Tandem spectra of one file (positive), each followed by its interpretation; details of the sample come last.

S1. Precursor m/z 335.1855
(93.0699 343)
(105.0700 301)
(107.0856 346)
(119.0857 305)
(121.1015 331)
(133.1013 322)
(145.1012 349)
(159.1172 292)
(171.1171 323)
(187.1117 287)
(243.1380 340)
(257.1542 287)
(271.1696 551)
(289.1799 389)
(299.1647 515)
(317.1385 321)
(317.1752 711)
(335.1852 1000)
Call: The ion is C19H27O5+. Eluted at 7.4 min.
Fragment ions: 93.0699 C7H9+; 105.0700 C8H9+; 107.0856 C8H11+; 119.0857 C9H11+; 159.1172 C12H15+; 171.1171 C13H15+; 187.1117 C13H15O+; 243.1380 C16H19O2+ loss of C3H8O3; 257.1542 C17H21O2+ loss of C2H6O3; 271.1696 C18H23O2+ loss of CH2O2 + H2O; 289.1799 C18H25O3+ loss of CH2O2; 299.1647 C19H23O3+ loss of 2 H2O; 317.1752 C19H25O4+ loss of H2O; 335.1852 C19H27O5+ precursor

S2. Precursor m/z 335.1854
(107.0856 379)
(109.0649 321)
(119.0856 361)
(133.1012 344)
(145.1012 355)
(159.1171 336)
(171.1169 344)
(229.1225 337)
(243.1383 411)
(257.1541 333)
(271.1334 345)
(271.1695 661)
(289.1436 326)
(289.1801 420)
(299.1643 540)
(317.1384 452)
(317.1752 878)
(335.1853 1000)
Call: The ion is C19H27O5+. Eluted at 7.1 min.
Fragment ions: 107.0856 C8H11+; 109.0649 C7H9O+; 119.0856 C9H11+; 159.1171 C12H15+; 171.1169 C13H15+; 229.1225 C15H17O2+; 243.1383 C16H19O2+ loss of C3H8O3; 257.1541 C17H21O2+ loss of C2H6O3; 271.1334 C17H19O3+ loss of C2H8O2; 271.1695 C18H23O2+ loss of CH2O2 + H2O; 289.1436 C17H21O4+ loss of C2H6O; 289.1801 C18H25O3+ loss of CH2O2; 299.1643 C19H23O3+ loss of 2 H2O; 317.1752 C19H25O4+ loss of H2O; 335.1853 C19H27O5+ precursor

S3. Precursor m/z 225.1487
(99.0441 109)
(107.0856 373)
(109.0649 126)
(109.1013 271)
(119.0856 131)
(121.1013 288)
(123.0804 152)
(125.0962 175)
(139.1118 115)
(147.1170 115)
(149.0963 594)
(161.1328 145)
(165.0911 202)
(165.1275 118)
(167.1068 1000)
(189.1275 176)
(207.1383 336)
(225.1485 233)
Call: Likely formula C13H20O3 ([M+H]+, ion C13H21O3+). Eluted at 7.2 min.
Fragment ions: 99.0441 C5H7O2+; 107.0856 C8H11+; 109.0649 C7H9O+; 109.1013 C8H13+; 119.0856 C9H11+; 125.0962 C8H13O+; 139.1118 C9H15O+ loss of C4H6O2; 147.1170 C11H15+ loss of C2H6O3; 149.0963 C10H13O+ loss of C3H8O2; 161.1328 C12H17+ loss of CH2O2 + H2O; 165.0911 C10H13O2+ loss of C3H8O; 165.1275 C11H17O+ loss of C2H4O2; 167.1068 C10H15O2+ loss of C3H6O; 189.1275 C13H17O+ loss of 2 H2O; 207.1383 C13H19O2+ loss of H2O; 225.1485 C13H21O3+ precursor

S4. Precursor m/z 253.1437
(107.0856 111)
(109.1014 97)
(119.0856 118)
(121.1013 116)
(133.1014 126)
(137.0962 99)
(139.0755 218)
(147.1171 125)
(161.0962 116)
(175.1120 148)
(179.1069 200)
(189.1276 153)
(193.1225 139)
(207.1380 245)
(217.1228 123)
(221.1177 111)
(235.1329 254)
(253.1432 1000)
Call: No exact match. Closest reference: artemisinin, CC1CCC2C(C)C(=O)OC3OC4(C)CCC1C32OO4 ([M+H-H2O]+ 265.1434), shifted by -12.0000 (-C). That gives C14H21O4+. The scaffold is a hypothesis. Eluted at 7.3 min.
Fragment ions: 107.0856 C8H11+; 109.1014 C8H13+; 119.0856 C9H11+; 137.0962 C9H13O+; 139.0755 C8H11O2+; 147.1171 C11H15+; 161.0962 C11H13O+ loss of C3H8O3; 175.1120 C12H15O+ loss of C2H6O3; 179.1069 C11H15O2+ loss of C3H6O2; 189.1276 C13H17O+ loss of CH2O2 + H2O; 193.1225 C12H17O2+ loss of C2H4O2; 207.1380 C13H19O2+ loss of CH2O2; 217.1228 C14H17O2+ loss of 2 H2O; 235.1329 C14H19O3+ loss of H2O; 253.1432 C14H21O4+ precursor

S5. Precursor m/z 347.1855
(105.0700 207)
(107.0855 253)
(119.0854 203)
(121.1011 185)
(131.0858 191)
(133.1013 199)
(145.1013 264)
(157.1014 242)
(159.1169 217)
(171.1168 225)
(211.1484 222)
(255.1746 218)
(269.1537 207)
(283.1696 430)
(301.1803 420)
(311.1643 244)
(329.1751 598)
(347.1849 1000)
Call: The ion is C20H27O5+. Eluted at 7.4 min.
Fragment ions: 105.0700 C8H9+; 107.0855 C8H11+; 119.0854 C9H11+; 131.0858 C10H11+; 157.1014 C12H13+; 159.1169 C12H15+; 171.1168 C13H15+; 211.1484 C16H19+; 255.1746 C18H23O+ loss of C2H4O4; 269.1537 C18H21O2+ loss of C2H6O3; 283.1696 C19H23O2+ loss of CH2O2 + H2O; 301.1803 C19H25O3+ loss of CH2O2; 311.1643 C20H23O3+ loss of 2 H2O; 329.1751 C20H25O4+ loss of H2O; 347.1849 C20H27O5+ precursor

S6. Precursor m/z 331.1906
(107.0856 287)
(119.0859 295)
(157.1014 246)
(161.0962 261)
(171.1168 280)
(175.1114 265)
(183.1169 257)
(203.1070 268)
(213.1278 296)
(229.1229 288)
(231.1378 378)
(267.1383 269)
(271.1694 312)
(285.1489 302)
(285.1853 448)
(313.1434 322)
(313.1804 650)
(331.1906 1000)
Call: The ion is C20H27O4+. Eluted at 7.2 min.
Fragment ions: 107.0856 C8H11+; 119.0859 C9H11+; 157.1014 C12H13+; 161.0962 C11H13O+; 171.1168 C13H15+; 175.1114 C12H15O+; 183.1169 C14H15+; 203.1070 C13H15O2+; 213.1278 C15H17O+; 229.1229 C15H17O2+; 231.1378 C15H19O2+; 267.1383 C18H19O2+ loss of C2H8O2; 271.1694 C18H23O2+ loss of C2H4O2; 285.1489 C18H21O3+ loss of C2H6O; 285.1853 C19H25O2+ loss of CH2O2; 313.1804 C20H25O3+ loss of H2O; 331.1906 C20H27O4+ precursor

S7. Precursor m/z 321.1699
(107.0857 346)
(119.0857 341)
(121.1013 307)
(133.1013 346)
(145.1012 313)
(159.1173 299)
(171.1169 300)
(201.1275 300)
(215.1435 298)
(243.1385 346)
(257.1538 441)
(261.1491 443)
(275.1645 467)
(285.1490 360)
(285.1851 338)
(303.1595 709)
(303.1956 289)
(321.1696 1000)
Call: Likely formula C18H24O5 ([M+H]+, ion C18H25O5+). Eluted at 7.3 min.
Fragment ions: 107.0857 C8H11+; 119.0857 C9H11+; 159.1173 C12H15+; 171.1169 C13H15+; 201.1275 C14H17O+; 215.1435 C15H19O+; 243.1385 C16H19O2+ loss of C2H6O3; 257.1538 C17H21O2+ loss of CH2O2 + H2O; 261.1491 C16H21O3+ loss of C2H4O2; 275.1645 C17H23O3+ loss of CH2O2; 285.1490 C18H21O3+ loss of 2 H2O; 303.1595 C18H23O4+ loss of H2O; 321.1696 C18H25O5+ precursor

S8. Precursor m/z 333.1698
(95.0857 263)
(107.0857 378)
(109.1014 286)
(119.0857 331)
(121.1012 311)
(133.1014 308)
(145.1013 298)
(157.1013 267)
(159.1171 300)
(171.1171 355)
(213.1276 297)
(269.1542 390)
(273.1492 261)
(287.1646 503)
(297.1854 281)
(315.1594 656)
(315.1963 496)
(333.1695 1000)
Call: The ion is C19H25O5+. Eluted at 7.4 min.
Fragment ions: 95.0857 C7H11+; 107.0857 C8H11+; 109.1014 C8H13+; 119.0857 C9H11+; 157.1013 C12H13+; 159.1171 C12H15+; 171.1171 C13H15+; 213.1276 C15H17O+; 269.1542 C18H21O2+ loss of CH2O2 + H2O; 273.1492 C17H21O3+ loss of C2H4O2; 287.1646 C18H23O3+ loss of CH2O2; 315.1594 C19H23O4+ loss of H2O; 333.1695 C19H25O5+ precursor

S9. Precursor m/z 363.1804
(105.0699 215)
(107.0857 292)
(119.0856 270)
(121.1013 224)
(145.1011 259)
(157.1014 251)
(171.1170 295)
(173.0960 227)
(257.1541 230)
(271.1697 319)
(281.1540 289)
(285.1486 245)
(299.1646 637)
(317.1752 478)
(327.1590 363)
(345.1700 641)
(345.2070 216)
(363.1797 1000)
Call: Likely formula C20H26O6 ([M+H]+, ion C20H27O6+). Eluted at 7.2 min.
Fragment ions: 105.0699 C8H9+; 107.0857 C8H11+; 119.0856 C9H11+; 157.1014 C12H13+; 171.1170 C13H15+; 173.0960 C12H13O+; 257.1541 C17H21O2+; 271.1697 C18H23O2+ loss of C2H4O4; 281.1540 C19H21O2+ loss of CH6O4; 285.1486 C18H21O3+ loss of C2H6O3; 299.1646 C19H23O3+ loss of CH2O2 + H2O; 317.1752 C19H25O4+ loss of CH2O2; 327.1590 C20H23O4+ loss of 2 H2O; 345.1700 C20H25O5+ loss of H2O; 363.1797 C20H27O6+ precursor

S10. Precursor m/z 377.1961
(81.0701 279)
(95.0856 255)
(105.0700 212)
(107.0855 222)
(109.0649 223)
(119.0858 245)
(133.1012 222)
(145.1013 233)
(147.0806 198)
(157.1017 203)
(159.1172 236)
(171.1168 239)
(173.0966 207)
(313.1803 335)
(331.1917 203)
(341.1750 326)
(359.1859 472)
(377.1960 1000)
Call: The ion is C21H29O6+. Class: Prenol lipids. Eluted at 7.3 min.
Fragment ions: 81.0701 C6H9+; 95.0856 C7H11+; 105.0700 C8H9+; 107.0855 C8H11+; 109.0649 C7H9O+; 119.0858 C9H11+; 147.0806 C10H11O+; 157.1017 C12H13+; 159.1172 C12H15+; 171.1168 C13H15+; 173.0966 C12H13O+; 313.1803 C20H25O3+ loss of CH2O2 + H2O; 341.1750 C21H25O4+ loss of 2 H2O; 359.1859 C21H27O5+ loss of H2O; 377.1960 C21H29O6+ precursor

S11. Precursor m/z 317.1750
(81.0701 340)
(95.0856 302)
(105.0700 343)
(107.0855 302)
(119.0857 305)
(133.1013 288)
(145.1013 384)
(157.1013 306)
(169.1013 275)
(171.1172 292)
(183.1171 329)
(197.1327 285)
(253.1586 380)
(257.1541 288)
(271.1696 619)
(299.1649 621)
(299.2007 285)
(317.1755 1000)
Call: The ion is C19H25O4+. Eluted at 7.3 min.
Fragment ions: 81.0701 C6H9+; 95.0856 C7H11+; 105.0700 C8H9+; 107.0855 C8H11+; 119.0857 C9H11+; 157.1013 C12H13+; 169.1013 C13H13+; 171.1172 C13H15+; 183.1171 C14H15+; 197.1327 C15H17+; 253.1586 C18H21O+ loss of CH2O2 + H2O; 257.1541 C17H21O2+ loss of C2H4O2; 271.1696 C18H23O2+ loss of CH2O2; 299.1649 C19H23O3+ loss of H2O; 317.1755 C19H25O4+ precursor

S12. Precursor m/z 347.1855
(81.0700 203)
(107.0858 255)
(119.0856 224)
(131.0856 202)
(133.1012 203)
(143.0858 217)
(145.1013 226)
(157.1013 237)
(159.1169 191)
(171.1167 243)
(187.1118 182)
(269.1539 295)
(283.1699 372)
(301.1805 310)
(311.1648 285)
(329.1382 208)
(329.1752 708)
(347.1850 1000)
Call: The ion is C20H27O5+. Eluted at 7.3 min.
Fragment ions: 81.0700 C6H9+; 107.0858 C8H11+; 119.0856 C9H11+; 131.0856 C10H11+; 143.0858 C11H11+; 157.1013 C12H13+; 159.1169 C12H15+; 171.1167 C13H15+; 187.1118 C13H15O+; 269.1539 C18H21O2+ loss of C2H6O3; 283.1699 C19H23O2+ loss of CH2O2 + H2O; 301.1805 C19H25O3+ loss of CH2O2; 311.1648 C20H23O3+ loss of 2 H2O; 329.1752 C20H25O4+ loss of H2O; 347.1850 C20H27O5+ precursor

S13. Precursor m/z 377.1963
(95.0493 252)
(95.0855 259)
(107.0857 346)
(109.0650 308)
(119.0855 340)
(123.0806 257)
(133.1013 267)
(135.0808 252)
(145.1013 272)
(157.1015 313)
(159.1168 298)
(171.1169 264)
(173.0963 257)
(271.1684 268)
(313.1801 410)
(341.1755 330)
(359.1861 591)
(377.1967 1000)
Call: Likely formula C21H28O6 ([M+H]+, ion C21H29O6+). Eluted at 7.2 min.
Fragment ions: 95.0493 C6H7O+; 95.0855 C7H11+; 107.0857 C8H11+; 109.0650 C7H9O+; 119.0855 C9H11+; 157.1015 C12H13+; 159.1168 C12H15+; 171.1169 C13H15+; 173.0963 C12H13O+; 271.1684 C18H23O2+; 313.1801 C20H25O3+ loss of CH2O2 + H2O; 341.1755 C21H25O4+ loss of 2 H2O; 359.1861 C21H27O5+ loss of H2O; 377.1967 C21H29O6+ precursor

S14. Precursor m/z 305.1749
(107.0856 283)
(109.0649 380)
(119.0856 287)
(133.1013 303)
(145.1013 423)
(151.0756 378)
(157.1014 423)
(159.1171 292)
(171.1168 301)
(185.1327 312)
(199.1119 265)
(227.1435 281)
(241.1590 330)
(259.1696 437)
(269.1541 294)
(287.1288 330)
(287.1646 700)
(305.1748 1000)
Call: The ion is C18H25O4+. Eluted at 7.3 min.
Fragment ions: 107.0856 C8H11+; 109.0649 C7H9O+; 119.0856 C9H11+; 151.0756 C9H11O2+; 157.1014 C12H13+; 159.1171 C12H15+; 171.1168 C13H15+; 185.1327 C14H17+; 199.1119 C14H15O+; 227.1435 C16H19O+ loss of C2H6O3; 241.1590 C17H21O+ loss of CH2O2 + H2O; 259.1696 C17H23O2+ loss of CH2O2; 269.1541 C18H21O2+ loss of 2 H2O; 287.1646 C18H23O3+ loss of H2O; 305.1748 C18H25O4+ precursor

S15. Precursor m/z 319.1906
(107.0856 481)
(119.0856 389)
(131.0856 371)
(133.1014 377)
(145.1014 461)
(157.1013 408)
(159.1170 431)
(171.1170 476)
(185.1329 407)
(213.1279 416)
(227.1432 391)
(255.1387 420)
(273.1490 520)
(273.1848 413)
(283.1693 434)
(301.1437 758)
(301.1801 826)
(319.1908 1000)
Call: The ion is C19H27O4+. Eluted at 7.2 min.
Fragment ions: 107.0856 C8H11+; 119.0856 C9H11+; 131.0856 C10H11+; 157.1013 C12H13+; 159.1170 C12H15+; 171.1170 C13H15+; 185.1329 C14H17+; 213.1279 C15H17O+; 227.1432 C16H19O+ loss of C3H8O3; 255.1387 C17H19O2+ loss of C2H8O2; 273.1490 C17H21O3+ loss of C2H6O; 273.1848 C18H25O2+ loss of CH2O2; 283.1693 C19H23O2+ loss of 2 H2O; 301.1801 C19H25O3+ loss of H2O; 319.1908 C19H27O4+ precursor

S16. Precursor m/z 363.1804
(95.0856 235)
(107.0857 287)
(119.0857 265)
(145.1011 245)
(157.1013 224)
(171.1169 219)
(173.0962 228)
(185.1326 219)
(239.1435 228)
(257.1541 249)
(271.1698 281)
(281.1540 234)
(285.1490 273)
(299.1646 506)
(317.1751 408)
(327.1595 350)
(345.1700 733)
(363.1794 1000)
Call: Likely formula C20H26O6 ([M+H]+, ion C20H27O6+). Eluted at 7.3 min.
Fragment ions: 95.0856 C7H11+; 107.0857 C8H11+; 119.0857 C9H11+; 157.1013 C12H13+; 171.1169 C13H15+; 173.0962 C12H13O+; 185.1326 C14H17+; 239.1435 C17H19O+; 257.1541 C17H21O2+; 271.1698 C18H23O2+ loss of C2H4O4; 281.1540 C19H21O2+ loss of CH6O4; 285.1490 C18H21O3+ loss of C2H6O3; 299.1646 C19H23O3+ loss of CH2O2 + H2O; 317.1751 C19H25O4+ loss of CH2O2; 327.1595 C20H23O4+ loss of 2 H2O; 345.1700 C20H25O5+ loss of H2O; 363.1794 C20H27O6+ precursor

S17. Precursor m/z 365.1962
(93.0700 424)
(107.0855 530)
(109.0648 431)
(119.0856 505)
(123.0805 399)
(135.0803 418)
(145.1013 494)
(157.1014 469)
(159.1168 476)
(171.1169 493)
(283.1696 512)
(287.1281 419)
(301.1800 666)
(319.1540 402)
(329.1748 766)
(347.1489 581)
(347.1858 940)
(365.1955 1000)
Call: Likely formula C20H28O6 ([M+H]+, ion C20H29O6+). Eluted at 7.3 min.
Fragment ions: 93.0700 C7H9+; 107.0855 C8H11+; 109.0648 C7H9O+; 119.0856 C9H11+; 157.1014 C12H13+; 159.1168 C12H15+; 171.1169 C13H15+; 283.1696 C19H23O2+ loss of CH6O4; 287.1281 C17H19O4+ loss of C3H10O2; 301.1800 C19H25O3+ loss of CH2O2 + H2O; 319.1540 C18H23O5+ loss of C2H6O; 329.1748 C20H25O4+ loss of 2 H2O; 347.1858 C20H27O5+ loss of H2O; 365.1955 C20H29O6+ precursor

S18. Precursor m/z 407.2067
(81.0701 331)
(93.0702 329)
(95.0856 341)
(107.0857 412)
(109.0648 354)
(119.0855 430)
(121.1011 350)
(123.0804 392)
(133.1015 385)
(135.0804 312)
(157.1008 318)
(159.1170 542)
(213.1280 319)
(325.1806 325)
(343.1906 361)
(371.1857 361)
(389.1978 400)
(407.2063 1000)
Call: Likely formula C22H30O7 ([M+H]+, ion C22H31O7+). Eluted at 7.1 min.
Fragment ions: 81.0701 C6H9+; 93.0702 C7H9+; 95.0856 C7H11+; 107.0857 C8H11+; 109.0648 C7H9O+; 119.0855 C9H11+; 157.1008 C12H13+; 159.1170 C12H15+; 213.1280 C15H17O+; 325.1806 C21H25O3+ loss of CH6O4; 343.1906 C21H27O4+ loss of CH2O2 + H2O; 371.1857 C22H27O5+ loss of 2 H2O; 407.2063 C22H31O7+ precursor

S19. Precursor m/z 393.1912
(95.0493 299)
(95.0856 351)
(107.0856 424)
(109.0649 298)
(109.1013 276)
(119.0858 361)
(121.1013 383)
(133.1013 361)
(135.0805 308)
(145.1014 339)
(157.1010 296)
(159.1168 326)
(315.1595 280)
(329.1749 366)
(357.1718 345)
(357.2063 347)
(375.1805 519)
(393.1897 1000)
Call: Likely formula C21H28O7 ([M+H]+, ion C21H29O7+). Eluted at 7.2 min.
Fragment ions: 95.0493 C6H7O+; 95.0856 C7H11+; 107.0856 C8H11+; 109.0649 C7H9O+; 109.1013 C8H13+; 119.0858 C9H11+; 157.1010 C12H13+; 159.1168 C12H15+; 315.1595 C19H23O4+ loss of C2H6O3; 329.1749 C20H25O4+ loss of CH2O2 + H2O; 375.1805 C21H27O6+ loss of H2O; 393.1897 C21H29O7+ precursor

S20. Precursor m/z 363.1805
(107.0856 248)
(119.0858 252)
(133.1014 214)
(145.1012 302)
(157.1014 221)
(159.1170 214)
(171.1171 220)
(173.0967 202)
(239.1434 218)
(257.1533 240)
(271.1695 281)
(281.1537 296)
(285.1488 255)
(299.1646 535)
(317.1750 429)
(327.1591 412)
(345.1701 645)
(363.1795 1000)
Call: Likely formula C20H26O6 ([M+H]+, ion C20H27O6+). Eluted at 7.1 min.
Fragment ions: 107.0856 C8H11+; 119.0858 C9H11+; 157.1014 C12H13+; 159.1170 C12H15+; 171.1171 C13H15+; 173.0967 C12H13O+; 239.1434 C17H19O+; 257.1533 C17H21O2+; 271.1695 C18H23O2+ loss of C2H4O4; 281.1537 C19H21O2+ loss of CH6O4; 285.1488 C18H21O3+ loss of C2H6O3; 299.1646 C19H23O3+ loss of CH2O2 + H2O; 317.1750 C19H25O4+ loss of CH2O2; 327.1591 C20H23O4+ loss of 2 H2O; 345.1701 C20H25O5+ loss of H2O; 363.1795 C20H27O6+ precursor

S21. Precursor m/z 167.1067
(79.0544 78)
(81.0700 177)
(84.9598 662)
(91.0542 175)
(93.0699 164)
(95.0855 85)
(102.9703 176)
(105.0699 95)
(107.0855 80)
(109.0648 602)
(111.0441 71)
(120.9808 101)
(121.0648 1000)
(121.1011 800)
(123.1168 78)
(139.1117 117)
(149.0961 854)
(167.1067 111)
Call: The ion is C10H15O2+. Eluted at 7.1 min.
Fragment ions: 79.0544 C6H7+ loss of C4H8O2; 81.0700 C6H9+ loss of C4H6O2; 91.0542 C7H7+ loss of C3H8O2; 93.0699 C7H9+ loss of C3H6O2; 95.0855 C7H11+ loss of C3H4O2; 105.0699 C8H9+ loss of C2H6O2; 107.0855 C8H11+ loss of C2H4O2; 109.0648 C7H9O+ loss of C3H6O; 111.0441 C6H7O2+ loss of C4H8; 121.0648 C8H9O+ loss of C2H6O; 123.1168 C9H15+ loss of CO2; 139.1117 C9H15O+ loss of CO; 149.0961 C10H13O+ loss of H2O; 167.1067 C10H15O2+ precursor

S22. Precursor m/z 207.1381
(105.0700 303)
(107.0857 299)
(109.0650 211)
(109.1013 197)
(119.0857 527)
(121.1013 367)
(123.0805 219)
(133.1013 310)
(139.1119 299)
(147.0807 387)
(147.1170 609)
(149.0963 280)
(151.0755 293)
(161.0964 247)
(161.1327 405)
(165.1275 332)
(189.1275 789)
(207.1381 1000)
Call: The ion is C13H19O2+. Eluted at 7.3 min.
Fragment ions: 105.0700 C8H9+; 107.0857 C8H11+; 109.0650 C7H9O+ loss of C6H10O; 109.1013 C8H13+ loss of C5H6O2; 119.0857 C9H11+ loss of C4H8O2; 139.1119 C9H15O+ loss of C4H4O; 147.0807 C10H11O+ loss of C3H8O; 147.1170 C11H15+ loss of C2H4O2; 149.0963 C10H13O+ loss of C3H6O; 151.0755 C9H11O2+ loss of C4H8; 161.0964 C11H13O+ loss of C2H6O; 161.1327 C12H17+ loss of CH2O2; 165.1275 C11H17O+ loss of C2H2O; 189.1275 C13H17O+ loss of H2O; 207.1381 C13H19O2+ precursor

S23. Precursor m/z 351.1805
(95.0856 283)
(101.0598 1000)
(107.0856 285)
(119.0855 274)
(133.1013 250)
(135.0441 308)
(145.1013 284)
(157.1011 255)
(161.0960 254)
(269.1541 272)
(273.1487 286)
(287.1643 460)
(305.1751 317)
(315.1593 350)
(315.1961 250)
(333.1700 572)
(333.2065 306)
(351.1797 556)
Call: Likely formula C19H26O6 ([M+H]+, ion C19H27O6+). Eluted at 7.2 min.
Fragment ions: 95.0856 C7H11+; 101.0598 C5H9O2+; 107.0856 C8H11+; 119.0855 C9H11+; 135.0441 C8H7O2+; 157.1011 C12H13+; 161.0960 C11H13O+; 269.1541 C18H21O2+ loss of CH6O4; 273.1487 C17H21O3+ loss of C2H6O3; 287.1643 C18H23O3+ loss of CH2O2 + H2O; 305.1751 C18H25O4+ loss of CH2O2; 315.1593 C19H23O4+ loss of 2 H2O; 333.1700 C19H25O5+ loss of H2O; 351.1797 C19H27O6+ precursor

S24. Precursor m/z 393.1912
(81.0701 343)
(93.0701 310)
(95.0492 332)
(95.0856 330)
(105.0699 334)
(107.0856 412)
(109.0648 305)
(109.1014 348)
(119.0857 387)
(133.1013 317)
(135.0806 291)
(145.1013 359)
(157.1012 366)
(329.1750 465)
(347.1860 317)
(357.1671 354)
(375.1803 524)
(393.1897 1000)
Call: Likely formula C21H28O7 ([M+H]+, ion C21H29O7+). Eluted at 7.3 min.
Fragment ions: 81.0701 C6H9+; 93.0701 C7H9+; 95.0492 C6H7O+; 95.0856 C7H11+; 105.0699 C8H9+; 107.0856 C8H11+; 109.0648 C7H9O+; 109.1014 C8H13+; 119.0857 C9H11+; 157.1012 C12H13+; 329.1750 C20H25O4+ loss of CH2O2 + H2O; 347.1860 C20H27O5+ loss of CH2O2; 375.1803 C21H27O6+ loss of H2O; 393.1897 C21H29O7+ precursor

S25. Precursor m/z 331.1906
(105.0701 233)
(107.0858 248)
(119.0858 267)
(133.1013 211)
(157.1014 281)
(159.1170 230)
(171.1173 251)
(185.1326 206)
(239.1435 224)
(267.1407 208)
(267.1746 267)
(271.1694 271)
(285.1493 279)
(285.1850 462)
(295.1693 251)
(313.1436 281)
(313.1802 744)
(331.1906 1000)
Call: The ion is C20H27O4+. Eluted at 7.3 min.
Fragment ions: 105.0701 C8H9+; 107.0858 C8H11+; 119.0858 C9H11+; 157.1014 C12H13+; 159.1170 C12H15+; 171.1173 C13H15+; 185.1326 C14H17+; 239.1435 C17H19O+ loss of C3H8O3; 267.1746 C19H23O+ loss of CH2O2 + H2O; 271.1694 C18H23O2+ loss of C2H4O2; 285.1493 C18H21O3+ loss of C2H6O; 285.1850 C19H25O2+ loss of CH2O2; 295.1693 C20H23O2+ loss of 2 H2O; 313.1802 C20H25O3+ loss of H2O; 331.1906 C20H27O4+ precursor

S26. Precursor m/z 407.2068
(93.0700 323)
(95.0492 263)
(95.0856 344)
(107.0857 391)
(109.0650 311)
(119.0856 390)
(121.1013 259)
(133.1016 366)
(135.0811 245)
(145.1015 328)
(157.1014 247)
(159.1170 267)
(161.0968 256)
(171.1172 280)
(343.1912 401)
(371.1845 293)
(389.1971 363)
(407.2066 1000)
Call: Likely formula C22H30O7 ([M+H]+, ion C22H31O7+). Eluted at 7.3 min.
Fragment ions: 93.0700 C7H9+; 95.0492 C6H7O+; 95.0856 C7H11+; 107.0857 C8H11+; 109.0650 C7H9O+; 119.0856 C9H11+; 157.1014 C12H13+; 159.1170 C12H15+; 161.0968 C11H13O+; 171.1172 C13H15+; 343.1912 C21H27O4+ loss of CH2O2 + H2O; 371.1845 C22H27O5+ loss of 2 H2O; 389.1971 C22H29O6+ loss of H2O; 407.2066 C22H31O7+ precursor

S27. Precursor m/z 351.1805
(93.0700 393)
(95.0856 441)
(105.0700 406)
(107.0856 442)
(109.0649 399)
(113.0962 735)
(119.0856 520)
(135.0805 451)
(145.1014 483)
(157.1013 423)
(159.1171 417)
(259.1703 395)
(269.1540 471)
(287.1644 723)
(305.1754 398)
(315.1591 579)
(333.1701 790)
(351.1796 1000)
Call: Likely formula C19H26O6 ([M+H]+, ion C19H27O6+). Eluted at 7.3 min.
Fragment ions: 93.0700 C7H9+; 95.0856 C7H11+; 105.0700 C8H9+; 107.0856 C8H11+; 109.0649 C7H9O+; 113.0962 C7H13O+; 119.0856 C9H11+; 157.1013 C12H13+; 159.1171 C12H15+; 259.1703 C17H23O2+ loss of C2H4O4; 269.1540 C18H21O2+ loss of CH6O4; 287.1644 C18H23O3+ loss of CH2O2 + H2O; 305.1754 C18H25O4+ loss of CH2O2; 315.1591 C19H23O4+ loss of 2 H2O; 333.1701 C19H25O5+ loss of H2O; 351.1796 C19H27O6+ precursor

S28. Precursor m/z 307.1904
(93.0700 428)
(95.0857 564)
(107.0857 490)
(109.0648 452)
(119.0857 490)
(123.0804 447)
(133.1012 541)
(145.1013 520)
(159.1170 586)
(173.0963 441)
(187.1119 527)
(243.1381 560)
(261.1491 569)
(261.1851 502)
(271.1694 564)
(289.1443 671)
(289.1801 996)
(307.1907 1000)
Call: The ion is C18H27O4+. Eluted at 7.3 min.
Fragment ions: 93.0700 C7H9+; 95.0857 C7H11+; 107.0857 C8H11+; 109.0648 C7H9O+; 119.0857 C9H11+; 159.1170 C12H15+; 173.0963 C12H13O+; 187.1119 C13H15O+; 243.1381 C16H19O2+ loss of C2H8O2; 261.1491 C16H21O3+ loss of C2H6O; 261.1851 C17H25O2+ loss of CH2O2; 271.1694 C18H23O2+ loss of 2 H2O; 289.1801 C18H25O3+ loss of H2O; 307.1907 C18H27O4+ precursor

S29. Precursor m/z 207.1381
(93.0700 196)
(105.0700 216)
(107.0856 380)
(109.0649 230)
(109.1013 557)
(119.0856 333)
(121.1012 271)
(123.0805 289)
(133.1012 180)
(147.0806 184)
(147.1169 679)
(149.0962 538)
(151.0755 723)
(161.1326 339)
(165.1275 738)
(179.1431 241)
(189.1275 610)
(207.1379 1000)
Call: The ion is C13H19O2+. Eluted at 7.2 min.
Fragment ions: 93.0700 C7H9+; 105.0700 C8H9+; 107.0856 C8H11+; 109.0649 C7H9O+ loss of C6H10O; 109.1013 C8H13+ loss of C5H6O2; 119.0856 C9H11+ loss of C4H8O2; 147.0806 C10H11O+ loss of C3H8O; 147.1169 C11H15+ loss of C2H4O2; 149.0962 C10H13O+ loss of C3H6O; 151.0755 C9H11O2+ loss of C4H8; 161.1326 C12H17+ loss of CH2O2; 165.1275 C11H17O+ loss of C2H2O; 179.1431 C12H19O+ loss of CO; 189.1275 C13H17O+ loss of H2O; 207.1379 C13H19O2+ precursor

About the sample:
Source given for the study: environmental samples
Mass spectrometer: Q Exactive
Study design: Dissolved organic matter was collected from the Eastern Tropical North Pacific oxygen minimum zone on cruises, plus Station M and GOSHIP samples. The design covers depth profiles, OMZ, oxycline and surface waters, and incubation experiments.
Extract: solid phase extraction (PPL), methanol
Method: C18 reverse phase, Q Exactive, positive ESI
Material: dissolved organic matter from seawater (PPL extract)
Title: Lab ETNP 2017 and 2018
Keywords: DOM, marine metabolomes
